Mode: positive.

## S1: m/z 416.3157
166.0886(14)
191.1422(100) "C13H19O+"
192.1463(28)
193.1046(7)
213.0107(6)
231.1731(6) "C16H23O+ (C10H19NO2 lost)"
247.2101(12)
248.2126(14) "C17H28O+•"
260.1509(7)
270.1337(6)
277.0097(9)
302.1956(5)
304.1576(17)
352.0222(7)
353.1929(6)
370.3259(5)
401.3296(8)
413.3941(10)
Assignment: Composition C26H42NO3+; not identified further. It comes off at 506 s.

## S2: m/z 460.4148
187.1539(5)
191.1431(61) "C13H19O+"
237.1286(6)
239.1425(15)
240.1438(6)
247.2067(7)
260.0281(4)
293.1996(7)
295.2030(23)
299.0571(5)
311.1604(4)
311.2044(8)
326.1805(5)
361.3102(100) "C24H41O2+ (C6H13N lost)"
362.3177(17) "C24H42O2+•"
381.1252(6)
403.2373(5)
458.3295(6)
Assignment: Composition C30H54NO2+; not identified further. It comes off at 508 s.

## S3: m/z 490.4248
177.0899(67) "C11H13O2+"
191.1066(20) "C12H15O2+"
205.1200(8)
224.0236(6)
234.1184(6)
265.1591(6)
270.1855(6)
283.2605(26)
289.2169(6) "C19H29O2+"
300.2025(6)
303.2325(7) "C20H31O2+ (C11H25NO lost)"
331.2974(11)
341.2802(12)
359.2943(100) "C24H39O2+ (C7H17NO lost)"
360.2940(15)
391.3162(6)
435.3073(6)
488.4241(7)
Assignment: Composition C31H56NO3+; not identified further. It comes off at 509 s.

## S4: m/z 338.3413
186.1877(2)
195.0912(1)
199.9712(1)
200.2023(1)
214.2166(1)
224.1279(2)
224.2368(1)
236.2308(1)
237.2211(1)
240.2296(1)
242.1043(1)
256.2634(100) "C16H34NO+ (C6H10 lost)"
257.2667(17)
270.2802(2)
284.2948(78) "C18H38NO+ (C4H6 lost)"
285.2952(5)
286.2328(1)
338.3398(24) "precursor"
Assignment: C22H44NO+; most likely C22H43NO as [M+H]+. No structure assigned. It comes off at 565 s.
Ranked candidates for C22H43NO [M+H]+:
- 0.21 N-cyclohexylhexadecanamide, CCCCCCCCCCCCCCCC(=O)NC1CCCCC1
- 0.79 other

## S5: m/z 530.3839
214.0865(26) "C13H12NO2+"
228.1022(14) "C14H14NO2+"
402.3004(21) "C25H40NO3+ (C7H12O2 lost)"
438.3363(63) "C29H44NO2+ (C3H8O3 lost)"
439.3405(26)
452.3448(10)
455.3397(10) "C29H45NO3+•"
466.3283(57)
467.3352(16)
468.3472(11) "C30H46NO3+ (C2H6O2 lost)"
470.3594(24)
480.3467(91) "C31H46NO3+ (CH6O2 lost)"
481.3494(31)
498.3561(39) "C31H48NO4+ (CH4O lost)"
499.3628(19) "C31H49NO4+•"
512.3718(100) "C32H50NO4+ (H2O lost)"
513.3752(44)
530.3808(39) "precursor"
Assignment: C32H52NO5+; most likely C32H51NO5 as [M+H]+. No structure assigned. It comes off at 566 s.

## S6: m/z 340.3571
170.0036(1)
186.1818(1)
200.2015(1)
210.2196(2)
214.2185(1)
228.2327(5) "C14H30NO+ (C8H16 lost)"
256.2630(10) "C16H34NO+ (C6H12 lost)"
257.2640(2)
284.2939(19) "C18H38NO+ (C4H8 lost)"
285.2988(4)
286.3007(1)
323.1967(1)
338.3423(9)
340.3570(100) "precursor"
Assignment: C22H46NO+; most likely C22H45NO as [M+H]+. No structure assigned. It comes off at 580 s.

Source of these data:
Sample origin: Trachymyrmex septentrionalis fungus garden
Acquired on: maXis
Study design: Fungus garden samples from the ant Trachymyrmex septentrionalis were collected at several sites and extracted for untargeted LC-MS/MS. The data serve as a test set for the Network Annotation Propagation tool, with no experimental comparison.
Method: C18 reversed phase, ESI, maXis Q-TOF
Material: fungus garden
Extract: dichloromethane/methanol
Dataset: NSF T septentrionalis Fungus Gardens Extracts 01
